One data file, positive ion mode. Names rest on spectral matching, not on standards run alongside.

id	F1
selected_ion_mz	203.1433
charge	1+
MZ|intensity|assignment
203.1434|999|precursor
185.1328|297|C14H17+ loss of H2O
170.1091|110|C13H14+•
157.1014|66|C12H13+ loss of C2H6O
119.0857|40|C9H11+ loss of C5H8O
161.1328|37|C12H17+ loss of C2H2O
147.1170|31|C11H15+ loss of C3H4O
133.1014|29|C10H13+ loss of C4H6O
161.0961|28|C11H13O+ loss of C3H6
105.0701|25|C8H9+ loss of C6H10O
159.1171|20|C12H15+ loss of C2H4O
143.0854|19|C11H11+ loss of C3H8O
145.1016|15|C11H13+ loss of C3H6O
95.0856|14|C7H11+
109.1014|12|C8H13+ loss of C6H6O
Ion C14H19O+, likely [M+H]+ of C14H18O; structure open. (p = 0.71). RT 625 s.

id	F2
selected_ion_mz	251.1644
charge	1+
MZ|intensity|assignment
152.0471|999|C8H8O3+•
120.0572|243|C8H8O+•
163.0756|200|C10H11O2+ loss of C5H12O
251.1637|115|precursor
105.0336|66|C7H5O+
162.1042|59|
178.0990|52|
Ion formula C15H23O3+; adduct and structure open. (p = 0.96). RT 630 s.

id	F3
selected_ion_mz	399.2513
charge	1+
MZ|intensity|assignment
199.0732|999|C6H16O5P+
101.0962|393|C6H13O+ (piece *CCOCCCC)
299.1623|367|C12H28O6P+ (piece *OP(=O)(OCCOCCCC)OCCOCCCC)
83.0858|291|C6H11+
98.9843|200|H4O4P+
143.0106|180|C2H8O5P+
125.0000|71|C2H6O4P+
399.2529|66|precursor
Tri(butoxyethyl)phosphate, C18H39O7P, [M+H]+, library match (level 2). SMILES CCCCOCCOP(=O)(OCCOCCCC)OCCOCCCC. RT 626 s.

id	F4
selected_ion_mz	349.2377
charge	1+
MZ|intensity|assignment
109.1013|999|C8H13+
161.0962|614|C11H13O+
349.2356|593|precursor
133.1014|556|C10H13+
225.1116|475|C12H17O4+
81.0702|437|C6H9+
189.0912|421|C12H13O2+
119.0860|353|C9H11+
207.1017|338|C12H15O3+
135.1168|334|C10H15+
123.1170|302|C9H15+
291.2288|279|
95.0857|278|C7H11+
107.0856|276|C8H11+
121.1012|262|C9H13+
93.0701|253|C7H9+
151.1121|244|C10H15O+
147.0806|240|C10H11O+
Ion formula C21H33O4+; adduct and structure open. (p = 1.00). RT 626 s.

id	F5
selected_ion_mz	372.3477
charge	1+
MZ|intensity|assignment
97.1013|999|C7H13+
95.0857|881|C7H11+
83.0858|817|C6H11+
81.0701|674|C6H9+
109.1013|578|C8H13+
319.3001|567|C22H39O+ loss of 2 H2O + NH3
111.1170|493|C8H15+
123.1169|354|C9H15+
336.3264|329|C22H42NO+ loss of 2 H2O
301.2894|328|C22H37+ loss of H9NO3
121.1012|298|C9H13+
354.3365|273|C22H44NO2+ loss of H2O
147.1171|268|C11H15+
135.1168|250|C10H15+
107.0856|232|C8H11+
161.1326|221|C12H17+
175.1487|213|C13H19+
133.1014|210|C10H13+
Ion formula C22H46NO3+; adduct and structure open. (p = 1.00). RT 624 s.

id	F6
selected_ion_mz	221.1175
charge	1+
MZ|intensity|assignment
161.0963|999|C11H13O+ loss of C2H4O2
165.0549|688|C9H9O3+ loss of C4H8
221.1172|633|precursor
179.1069|501|C11H15O2+ loss of C2H2O
175.1119|242|C12H15O+ loss of CH2O2
203.1068|231|C13H15O2+ loss of H2O
137.0600|158|C8H9O2+ loss of C5H8O
133.1012|80|C10H13+ loss of C3H4O3
151.0757|72|C9H11O2+ loss of C4H6O
147.0807|71|C10H11O+ loss of C3H6O2
193.1223|60|C12H17O2+ loss of CO
105.0699|58|C8H9+
147.1170|56|C11H15+ loss of C2H2O3
119.0857|52|C9H11+
165.0910|44|C10H13O2+ loss of C3H4O
Ion C13H17O3+, likely [M+H]+ of C13H16O3; structure open. (p = 0.81). RT 624 s.
Chance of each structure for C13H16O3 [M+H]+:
  CC(=O)C=CC12OC1(C)C=CC(=O)C2(C)C: 0.15
  7-tert-butyl-1-oxaspiro[4.5]deca-6,9-diene-2,8-dione, CC(C)(C)C1=CC2(C=CC1=O)CCC(=O)O2: 0.05
  none of these: 0.80

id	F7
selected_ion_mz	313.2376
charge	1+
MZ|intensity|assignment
91.0543|999|C7H7+
313.2367|529|precursor
149.0235|413|
111.0442|195|C6H7O2+
129.0548|185|C6H9O3+
147.0654|150|C6H11O4+
101.0599|131|C5H9O2+
81.0702|63|C6H9+
95.0855|54|C7H11+
121.1014|46|C9H13+
109.1014|45|C8H13+
Ion formula C18H33O4+; adduct and structure open. (p = 1.00). RT 629 s.

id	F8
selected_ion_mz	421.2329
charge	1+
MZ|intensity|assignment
421.2332|999|precursor
146.9820|318|C2H5NaO4P+
321.1443|302|C12H27NaO6P+
221.0553|120|C6H15NaO5P+
203.0445|63|C6H13NaO4P+
141.0888|21|C6H14NaO2+
109.1013|16|C8H13+
107.0860|13|C8H11+
Ion C18H39NaO7P+, likely [M+Na]+ of C18H39O7P; structure open. Class: Organic phosphoric acids and derivatives. (p = 1.00). RT 627 s.
Chance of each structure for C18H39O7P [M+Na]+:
  Tri(butoxyethyl)phosphate, CCCCOCCOP(=O)(OCCOCCCC)OCCOCCCC: 0.17
  none of these: 0.83

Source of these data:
Source given for the study: environmental samples
Mass spectrometer: Q Exactive
Study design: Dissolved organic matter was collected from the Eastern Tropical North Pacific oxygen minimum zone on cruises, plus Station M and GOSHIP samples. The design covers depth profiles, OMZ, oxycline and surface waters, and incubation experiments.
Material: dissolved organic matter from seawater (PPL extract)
Extract: solid phase extraction (PPL), methanol
Method: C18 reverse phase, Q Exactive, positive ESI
Data set: Lab ETNP 2017 and 2018
